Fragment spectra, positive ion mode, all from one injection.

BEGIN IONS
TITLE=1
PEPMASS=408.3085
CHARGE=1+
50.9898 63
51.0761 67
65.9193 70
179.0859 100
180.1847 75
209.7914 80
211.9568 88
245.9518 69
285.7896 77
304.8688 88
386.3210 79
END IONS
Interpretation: No annotation. Observed at 853 s. Collision energy 55.

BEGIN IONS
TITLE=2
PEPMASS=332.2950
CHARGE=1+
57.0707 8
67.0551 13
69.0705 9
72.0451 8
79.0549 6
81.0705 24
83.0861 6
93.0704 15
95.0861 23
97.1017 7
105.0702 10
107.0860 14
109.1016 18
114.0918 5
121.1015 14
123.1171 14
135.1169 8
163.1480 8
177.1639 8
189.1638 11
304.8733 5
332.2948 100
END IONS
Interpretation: Ion formula C22H38NO+; adduct and structure open. Likely class: Prenol lipids. Observed at 854 s. Collision energy 55.
Peak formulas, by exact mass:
- 57.0707: C4H9+
- 67.0551: C5H7+
- 69.0705: C5H9+
- 72.0451: C3H6NO+
- 79.0549: C6H7+
- 81.0705: C6H9+
- 83.0861: C6H11+
- 93.0704: C7H9+
- 95.0861: C7H11+
- 97.1017: C7H13+
- 105.0702: C8H9+
- 107.0860: C8H11+
- 109.1016: C8H13+
- 114.0918: C6H12NO+
- 121.1015: C9H13+
- 123.1171: C9H15+
- 135.1169: C10H15+
- 163.1480: C12H19+
- 177.1639: C13H21+
- 189.1638: C14H21+
- 332.2948: C22H38NO+ (precursor)

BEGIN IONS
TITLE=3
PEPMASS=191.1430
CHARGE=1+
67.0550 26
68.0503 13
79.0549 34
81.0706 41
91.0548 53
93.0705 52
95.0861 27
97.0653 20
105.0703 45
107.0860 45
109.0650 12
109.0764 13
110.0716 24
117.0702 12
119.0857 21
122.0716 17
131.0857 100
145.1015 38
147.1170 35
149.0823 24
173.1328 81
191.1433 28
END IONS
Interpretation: Ion formula C13H19O+; adduct and structure open. Observed at 854 s. Collision energy 55.
Peak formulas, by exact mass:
- 67.0550: C5H7+
- 79.0549: C6H7+
- 81.0706: C6H9+
- 91.0548: C7H7+
- 93.0705: C7H9+
- 95.0861: C7H11+
- 97.0653: C6H9O+
- 105.0703: C8H9+
- 107.0860: C8H11+
- 109.0650: C7H9O+
- 117.0702: C9H9+
- 119.0857: C9H11+
- 131.0857: C10H11+
- 145.1015: C11H13+
- 147.1170: C11H15+
- 173.1328: C13H17+
- 191.1433: C13H19O+ (precursor)

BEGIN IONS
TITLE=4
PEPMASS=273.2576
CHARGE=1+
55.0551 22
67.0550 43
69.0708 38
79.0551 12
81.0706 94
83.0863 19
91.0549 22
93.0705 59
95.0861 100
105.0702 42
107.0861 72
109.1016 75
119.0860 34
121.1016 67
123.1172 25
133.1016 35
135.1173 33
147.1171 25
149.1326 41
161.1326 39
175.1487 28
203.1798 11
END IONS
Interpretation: Ion formula C20H33+; adduct and structure open. Observed at 854 s. Collision energy 55.
Peak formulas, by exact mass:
- 55.0551: C4H7+
- 67.0550: C5H7+
- 69.0708: C5H9+
- 79.0551: C6H7+
- 81.0706: C6H9+
- 83.0863: C6H11+
- 91.0549: C7H7+
- 93.0705: C7H9+
- 95.0861: C7H11+
- 105.0702: C8H9+
- 107.0861: C8H11+
- 109.1016: C8H13+
- 119.0860: C9H11+
- 121.1016: C9H13+
- 123.1172: C9H15+
- 133.1016: C10H13+
- 135.1173: C10H15+
- 147.1171: C11H15+
- 149.1326: C11H17+
- 161.1326: C12H17+
- 175.1487: C13H19+
- 203.1798: C15H23+

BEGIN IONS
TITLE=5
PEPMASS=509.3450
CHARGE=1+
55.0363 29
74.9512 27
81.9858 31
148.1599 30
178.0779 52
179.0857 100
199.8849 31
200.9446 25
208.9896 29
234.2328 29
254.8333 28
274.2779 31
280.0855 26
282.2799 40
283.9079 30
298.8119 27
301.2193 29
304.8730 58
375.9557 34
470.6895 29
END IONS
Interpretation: Not annotated. Observed at 854 s. Collision energy 55.

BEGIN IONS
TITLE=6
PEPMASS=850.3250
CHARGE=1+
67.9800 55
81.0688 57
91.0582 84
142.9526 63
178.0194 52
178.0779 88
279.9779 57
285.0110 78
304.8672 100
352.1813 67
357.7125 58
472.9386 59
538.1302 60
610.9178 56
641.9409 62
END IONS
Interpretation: No annotation. Observed at 856 s. Collision energy 55.

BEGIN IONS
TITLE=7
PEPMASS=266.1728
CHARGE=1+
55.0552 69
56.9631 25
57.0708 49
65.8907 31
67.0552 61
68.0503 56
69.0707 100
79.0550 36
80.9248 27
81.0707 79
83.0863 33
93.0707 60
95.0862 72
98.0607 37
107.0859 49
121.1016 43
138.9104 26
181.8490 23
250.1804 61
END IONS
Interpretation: Ion formula C13H25NNaO3+; adduct and structure open. Another ion of the same compound would help confirm this. Observed at 857 s. Collision energy 55.
Peak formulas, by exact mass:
- 55.0552: C4H7+
- 57.0708: C4H9+
- 67.0552: C5H7+
- 68.0503: C4H6N+
- 69.0707: C5H9+
- 79.0550: C6H7+
- 81.0707: C6H9+
- 83.0863: C6H11+
- 93.0707: C7H9+
- 95.0862: C7H11+
- 98.0607: C5H8NO+
- 107.0859: C8H11+
- 121.1016: C9H13+

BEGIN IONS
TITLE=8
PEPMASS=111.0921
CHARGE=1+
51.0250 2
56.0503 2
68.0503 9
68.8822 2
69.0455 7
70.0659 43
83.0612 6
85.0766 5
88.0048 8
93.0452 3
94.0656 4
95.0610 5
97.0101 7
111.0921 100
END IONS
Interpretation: Ion formula C6H11N2+; adduct and structure open. Observed at 858 s. Collision energy 55.
Peak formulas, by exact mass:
- 56.0503: C3H6N+
- 68.0503: C4H6N+
- 69.0455: C3H5N2+
- 70.0659: C4H8N+
- 83.0612: C4H7N2+
- 85.0766: C4H9N2+
- 94.0656: C6H8N+
- 95.0610: C5H7N2+
- 111.0921: C6H11N2+ (precursor)

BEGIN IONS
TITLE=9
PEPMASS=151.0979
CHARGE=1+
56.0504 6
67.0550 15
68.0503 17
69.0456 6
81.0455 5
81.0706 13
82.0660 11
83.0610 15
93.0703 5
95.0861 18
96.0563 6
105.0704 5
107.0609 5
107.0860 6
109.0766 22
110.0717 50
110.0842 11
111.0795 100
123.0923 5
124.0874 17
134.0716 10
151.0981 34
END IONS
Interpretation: Ion formula C7H11N4+; adduct and structure open. Observed at 864 s. Collision energy 55.
Peak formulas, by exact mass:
- 56.0504: C3H6N+
- 67.0550: C5H7+
- 68.0503: C4H6N+
- 69.0456: C3H5N2+
- 81.0455: C4H5N2+
- 82.0660: C5H8N+
- 83.0610: C4H7N2+
- 96.0563: C4H6N3+
- 107.0609: C6H7N2+
- 109.0766: C6H9N2+
- 110.0717: C5H8N3+
- 124.0874: C6H10N3+
- 134.0716: C7H8N3+
- 151.0981: C7H11N4+ (precursor)

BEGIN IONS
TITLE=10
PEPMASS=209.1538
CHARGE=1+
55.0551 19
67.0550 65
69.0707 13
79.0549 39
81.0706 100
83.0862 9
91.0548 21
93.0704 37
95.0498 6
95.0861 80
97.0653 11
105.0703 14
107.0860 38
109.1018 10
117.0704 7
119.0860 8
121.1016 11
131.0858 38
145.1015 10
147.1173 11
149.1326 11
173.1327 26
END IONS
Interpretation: Ion formula C13H21O2+; adduct and structure open. Observed at 864 s. Collision energy 55.
Peak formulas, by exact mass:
- 55.0551: C4H7+
- 67.0550: C5H7+
- 69.0707: C5H9+
- 79.0549: C6H7+
- 81.0706: C6H9+
- 83.0862: C6H11+
- 91.0548: C7H7+
- 93.0704: C7H9+
- 95.0498: C6H7O+
- 95.0861: C7H11+
- 97.0653: C6H9O+
- 105.0703: C8H9+
- 107.0860: C8H11+
- 109.1018: C8H13+
- 119.0860: C9H11+
- 121.1016: C9H13+
- 131.0858: C10H11+
- 145.1015: C11H13+
- 147.1173: C11H15+
- 149.1326: C11H17+
- 173.1327: C13H17+

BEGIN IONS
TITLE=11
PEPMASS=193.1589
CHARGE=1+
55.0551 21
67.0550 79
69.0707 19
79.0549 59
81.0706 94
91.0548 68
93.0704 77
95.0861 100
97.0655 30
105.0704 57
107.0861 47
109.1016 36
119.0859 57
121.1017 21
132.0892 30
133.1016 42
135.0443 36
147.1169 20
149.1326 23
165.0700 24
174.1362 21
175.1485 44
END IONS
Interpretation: Ion formula C13H21O+; adduct and structure open. Observed at 865 s. Collision energy 55.
Peak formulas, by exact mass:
- 55.0551: C4H7+
- 67.0550: C5H7+
- 69.0707: C5H9+
- 79.0549: C6H7+
- 81.0706: C6H9+
- 91.0548: C7H7+
- 93.0704: C7H9+
- 95.0861: C7H11+
- 97.0655: C6H9O+
- 105.0704: C8H9+
- 107.0861: C8H11+
- 109.1016: C8H13+
- 119.0859: C9H11+
- 121.1017: C9H13+
- 133.1016: C10H13+
- 147.1169: C11H15+
- 149.1326: C11H17+
- 175.1485: C13H19+

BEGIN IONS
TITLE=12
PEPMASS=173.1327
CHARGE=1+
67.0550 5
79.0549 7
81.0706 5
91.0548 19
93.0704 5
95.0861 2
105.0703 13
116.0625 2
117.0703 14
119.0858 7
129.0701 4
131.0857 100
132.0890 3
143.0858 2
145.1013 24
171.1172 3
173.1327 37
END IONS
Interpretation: Ion formula C13H17+; adduct and structure open. Observed at 865 s. Collision energy 55.
Peak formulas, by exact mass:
- 67.0550: C5H7+
- 79.0549: C6H7+
- 81.0706: C6H9+
- 91.0548: C7H7+
- 93.0704: C7H9+
- 105.0703: C8H9+
- 117.0703: C9H9+
- 119.0858: C9H11+
- 129.0701: C10H9+
- 131.0857: C10H11+
- 145.1013: C11H13+
- 173.1327: C13H17+ (precursor)

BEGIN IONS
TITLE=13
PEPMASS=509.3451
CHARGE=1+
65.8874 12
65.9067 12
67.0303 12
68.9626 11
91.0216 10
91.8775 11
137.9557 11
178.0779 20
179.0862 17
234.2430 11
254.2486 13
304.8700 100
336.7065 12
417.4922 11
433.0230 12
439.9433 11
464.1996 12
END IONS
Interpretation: No confident match or formula. Observed at 865 s. Collision energy 55.

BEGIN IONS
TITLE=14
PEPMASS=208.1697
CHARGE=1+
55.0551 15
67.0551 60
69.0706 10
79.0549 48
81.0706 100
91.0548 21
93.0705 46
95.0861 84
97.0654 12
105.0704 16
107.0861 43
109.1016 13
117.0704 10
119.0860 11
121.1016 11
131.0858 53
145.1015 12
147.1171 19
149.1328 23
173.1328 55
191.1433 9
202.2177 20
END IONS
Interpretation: Ion formula C13H22NO+; adduct and structure open. Observed at 866 s. Collision energy 55.
Peak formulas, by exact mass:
- 55.0551: C4H7+
- 67.0551: C5H7+
- 69.0706: C5H9+
- 79.0549: C6H7+
- 81.0706: C6H9+
- 91.0548: C7H7+
- 93.0705: C7H9+
- 95.0861: C7H11+
- 97.0654: C6H9O+
- 105.0704: C8H9+
- 107.0861: C8H11+
- 109.1016: C8H13+
- 119.0860: C9H11+
- 121.1016: C9H13+
- 131.0858: C10H11+
- 145.1015: C11H13+
- 147.1171: C11H15+
- 149.1328: C11H17+
- 173.1328: C13H17+
- 191.1433: C13H19O+

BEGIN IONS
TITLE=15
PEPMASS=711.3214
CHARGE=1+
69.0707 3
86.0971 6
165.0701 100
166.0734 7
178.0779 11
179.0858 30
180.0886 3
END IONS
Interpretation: Unknown. Observed at 868 s. Collision energy 55.

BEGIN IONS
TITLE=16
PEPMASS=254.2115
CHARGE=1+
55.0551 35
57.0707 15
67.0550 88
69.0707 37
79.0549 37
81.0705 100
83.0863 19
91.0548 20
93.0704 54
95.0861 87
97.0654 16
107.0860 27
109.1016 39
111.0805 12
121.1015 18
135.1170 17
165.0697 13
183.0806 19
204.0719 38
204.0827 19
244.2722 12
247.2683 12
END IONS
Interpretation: Ion formula C15H28NO2+; adduct and structure open. Observed at 872 s. Collision energy 55.
Peak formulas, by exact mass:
- 55.0551: C4H7+
- 57.0707: C4H9+
- 67.0550: C5H7+
- 69.0707: C5H9+
- 79.0549: C6H7+
- 81.0705: C6H9+
- 83.0863: C6H11+
- 91.0548: C7H7+
- 93.0704: C7H9+
- 95.0861: C7H11+
- 97.0654: C6H9O+
- 107.0860: C8H11+
- 109.1016: C8H13+
- 111.0805: C7H11O+
- 121.1015: C9H13+
- 135.1170: C10H15+

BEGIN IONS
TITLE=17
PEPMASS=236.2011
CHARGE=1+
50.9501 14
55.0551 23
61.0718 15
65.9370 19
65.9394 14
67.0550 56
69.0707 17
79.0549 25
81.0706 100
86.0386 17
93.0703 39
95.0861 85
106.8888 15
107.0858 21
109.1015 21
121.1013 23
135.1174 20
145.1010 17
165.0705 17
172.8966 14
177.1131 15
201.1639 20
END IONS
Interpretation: Ion formula C15H26NO+; adduct and structure open. Observed at 876 s. Collision energy 55.
Peak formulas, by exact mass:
- 55.0551: C4H7+
- 67.0550: C5H7+
- 69.0707: C5H9+
- 79.0549: C6H7+
- 81.0706: C6H9+
- 93.0703: C7H9+
- 95.0861: C7H11+
- 107.0858: C8H11+
- 109.1015: C8H13+
- 121.1013: C9H13+
- 135.1174: C10H15+
- 201.1639: C15H21+

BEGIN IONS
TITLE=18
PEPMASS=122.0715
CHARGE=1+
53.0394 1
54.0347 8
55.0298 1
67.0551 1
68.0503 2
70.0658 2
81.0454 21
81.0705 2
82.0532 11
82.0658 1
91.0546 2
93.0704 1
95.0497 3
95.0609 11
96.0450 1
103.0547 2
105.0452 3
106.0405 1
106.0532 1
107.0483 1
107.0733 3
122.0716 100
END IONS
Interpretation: Ion formula C6H8N3+; adduct and structure open. Observed at 877 s. Collision energy 55.
Peak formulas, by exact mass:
- 53.0394: C4H5+
- 54.0347: C3H4N+
- 55.0298: C2H3N2+
- 67.0551: C5H7+
- 68.0503: C4H6N+
- 81.0454: C4H5N2+
- 82.0658: C5H8N+
- 95.0609: C5H7N2+
- 105.0452: C6H5N2+
- 106.0405: C5H4N3+
- 122.0716: C6H8N3+ (precursor)

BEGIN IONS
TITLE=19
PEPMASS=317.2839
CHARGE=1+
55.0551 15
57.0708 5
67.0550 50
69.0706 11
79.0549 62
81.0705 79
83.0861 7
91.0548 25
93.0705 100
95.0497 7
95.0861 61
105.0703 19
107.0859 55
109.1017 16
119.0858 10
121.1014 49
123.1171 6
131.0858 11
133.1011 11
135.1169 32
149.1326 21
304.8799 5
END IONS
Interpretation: Ion formula C22H37O+; adduct and structure open. Observed at 884 s. Collision energy 55.
Peak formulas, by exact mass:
- 55.0551: C4H7+
- 57.0708: C4H9+
- 67.0550: C5H7+
- 69.0706: C5H9+
- 79.0549: C6H7+
- 81.0705: C6H9+
- 83.0861: C6H11+
- 91.0548: C7H7+
- 93.0705: C7H9+
- 95.0497: C6H7O+
- 95.0861: C7H11+
- 105.0703: C8H9+
- 107.0859: C8H11+
- 109.1017: C8H13+
- 119.0858: C9H11+
- 121.1014: C9H13+
- 123.1171: C9H15+
- 131.0858: C10H11+
- 133.1011: C10H13+
- 135.1169: C10H15+
- 149.1326: C11H17+

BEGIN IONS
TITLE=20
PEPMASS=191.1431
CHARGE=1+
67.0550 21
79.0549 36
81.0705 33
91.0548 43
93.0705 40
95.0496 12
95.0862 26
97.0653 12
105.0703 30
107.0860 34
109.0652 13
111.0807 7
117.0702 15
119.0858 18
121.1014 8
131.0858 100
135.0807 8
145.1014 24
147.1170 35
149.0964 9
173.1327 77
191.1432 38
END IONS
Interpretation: Ion formula C13H19O+; adduct and structure open. Observed at 886 s. Collision energy 55.
Peak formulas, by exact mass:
- 67.0550: C5H7+
- 79.0549: C6H7+
- 81.0705: C6H9+
- 91.0548: C7H7+
- 93.0705: C7H9+
- 95.0496: C6H7O+
- 95.0862: C7H11+
- 97.0653: C6H9O+
- 105.0703: C8H9+
- 107.0860: C8H11+
- 109.0652: C7H9O+
- 111.0807: C7H11O+
- 117.0702: C9H9+
- 119.0858: C9H11+
- 121.1014: C9H13+
- 131.0858: C10H11+
- 135.0807: C9H11O+
- 145.1014: C11H13+
- 147.1170: C11H15+
- 149.0964: C10H13O+
- 173.1327: C13H17+
- 191.1432: C13H19O+ (precursor)

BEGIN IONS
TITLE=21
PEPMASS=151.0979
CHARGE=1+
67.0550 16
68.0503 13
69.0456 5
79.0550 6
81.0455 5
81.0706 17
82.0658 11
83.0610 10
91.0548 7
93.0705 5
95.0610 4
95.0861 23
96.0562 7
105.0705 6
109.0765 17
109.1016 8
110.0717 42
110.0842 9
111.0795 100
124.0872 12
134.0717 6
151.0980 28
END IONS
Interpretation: Ion formula C7H11N4+; adduct and structure open. Observed at 886 s. Collision energy 55.
Peak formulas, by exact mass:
- 67.0550: C5H7+
- 68.0503: C4H6N+
- 69.0456: C3H5N2+
- 81.0455: C4H5N2+
- 82.0658: C5H8N+
- 83.0610: C4H7N2+
- 95.0610: C5H7N2+
- 96.0562: C4H6N3+
- 109.0765: C6H9N2+
- 110.0717: C5H8N3+
- 124.0872: C6H10N3+
- 134.0717: C7H8N3+
- 151.0980: C7H11N4+ (precursor)

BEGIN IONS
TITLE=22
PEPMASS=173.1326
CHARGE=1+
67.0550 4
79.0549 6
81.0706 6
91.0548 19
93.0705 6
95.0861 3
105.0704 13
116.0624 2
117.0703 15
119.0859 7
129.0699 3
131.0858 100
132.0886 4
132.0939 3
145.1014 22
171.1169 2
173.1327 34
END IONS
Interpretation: Ion formula C13H17+; adduct and structure open. Observed at 886 s. Collision energy 55.
Peak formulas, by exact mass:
- 67.0550: C5H7+
- 79.0549: C6H7+
- 81.0706: C6H9+
- 91.0548: C7H7+
- 93.0705: C7H9+
- 105.0704: C8H9+
- 117.0703: C9H9+
- 119.0859: C9H11+
- 131.0858: C10H11+
- 145.1014: C11H13+
- 173.1327: C13H17+ (precursor)

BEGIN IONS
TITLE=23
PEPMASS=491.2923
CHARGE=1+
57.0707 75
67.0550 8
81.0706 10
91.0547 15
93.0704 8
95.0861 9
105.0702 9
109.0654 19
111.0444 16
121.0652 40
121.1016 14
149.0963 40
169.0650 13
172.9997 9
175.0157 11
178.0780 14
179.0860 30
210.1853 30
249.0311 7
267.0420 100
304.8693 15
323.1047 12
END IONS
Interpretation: Ion C28H44O5P+, likely [M+H]+ of C28H43O5P; structure open. Observed at 887 s. Collision energy 55.
Peak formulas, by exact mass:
- 57.0707: C4H9+
- 67.0550: C5H7+
- 81.0706: C6H9+
- 91.0547: C7H7+
- 93.0704: C7H9+
- 95.0861: C7H11+
- 105.0702: C8H9+
- 109.0654: C7H9O+
- 111.0444: C6H7O2+
- 121.0652: C8H9O+
- 121.1016: C9H13+
- 149.0963: C10H13O+
- 169.0650: C12H9O+
- 172.9997: C6H6O4P+
- 175.0157: C6H8O4P+
- 178.0780: C14H10+•
- 179.0860: C14H11+
- 249.0311: C12H10O4P+
- 267.0420: C12H12O5P+
- 323.1047: C16H20O5P+

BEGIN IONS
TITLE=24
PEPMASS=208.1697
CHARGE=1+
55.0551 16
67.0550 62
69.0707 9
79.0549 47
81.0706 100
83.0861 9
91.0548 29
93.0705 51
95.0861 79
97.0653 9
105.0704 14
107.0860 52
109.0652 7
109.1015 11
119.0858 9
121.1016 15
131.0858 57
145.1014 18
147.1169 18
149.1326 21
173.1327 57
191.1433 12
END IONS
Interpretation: Ion formula C13H22NO+; adduct and structure open. Observed at 888 s. Collision energy 55.
Peak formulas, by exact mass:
- 55.0551: C4H7+
- 67.0550: C5H7+
- 69.0707: C5H9+
- 79.0549: C6H7+
- 81.0706: C6H9+
- 83.0861: C6H11+
- 91.0548: C7H7+
- 93.0705: C7H9+
- 95.0861: C7H11+
- 97.0653: C6H9O+
- 105.0704: C8H9+
- 107.0860: C8H11+
- 109.0652: C7H9O+
- 109.1015: C8H13+
- 119.0858: C9H11+
- 121.1016: C9H13+
- 131.0858: C10H11+
- 145.1014: C11H13+
- 147.1169: C11H15+
- 149.1326: C11H17+
- 173.1327: C13H17+
- 191.1433: C13H19O+

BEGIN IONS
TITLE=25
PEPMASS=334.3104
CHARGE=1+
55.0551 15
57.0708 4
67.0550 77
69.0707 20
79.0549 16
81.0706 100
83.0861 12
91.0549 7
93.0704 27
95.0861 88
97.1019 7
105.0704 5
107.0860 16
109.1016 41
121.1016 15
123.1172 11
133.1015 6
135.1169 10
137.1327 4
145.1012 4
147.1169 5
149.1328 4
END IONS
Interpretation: Ion formula C22H40NO+; adduct and structure open. Observed at 888 s. Collision energy 55.
Peak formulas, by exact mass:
- 55.0551: C4H7+
- 57.0708: C4H9+
- 67.0550: C5H7+
- 69.0707: C5H9+
- 79.0549: C6H7+
- 81.0706: C6H9+
- 83.0861: C6H11+
- 91.0549: C7H7+
- 93.0704: C7H9+
- 95.0861: C7H11+
- 97.1019: C7H13+
- 105.0704: C8H9+
- 107.0860: C8H11+
- 109.1016: C8H13+
- 121.1016: C9H13+
- 123.1172: C9H15+
- 133.1015: C10H13+
- 135.1169: C10H15+
- 145.1012: C11H13+
- 147.1169: C11H15+
- 149.1328: C11H17+

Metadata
Species: Bacteroides thetaiotaomicron
Acquired on: Thermo Q-Exactive HF
Preparation in this study: Microbial cells quenched; polyamines Fmoc-derivatized and run on C18 LC-HRMS (positive); polar extracts (MTBE/water) run on ZIC-pHILIC, Q-Exactive HF, 24 h 13C-inulin incubation.
Sample: method: Fmoc-derivatization-LC-HRMS; strain: ATCC 29148; material: microbial cells; treatment: 13C-labelled inulin tracer; time: 24 h
Project: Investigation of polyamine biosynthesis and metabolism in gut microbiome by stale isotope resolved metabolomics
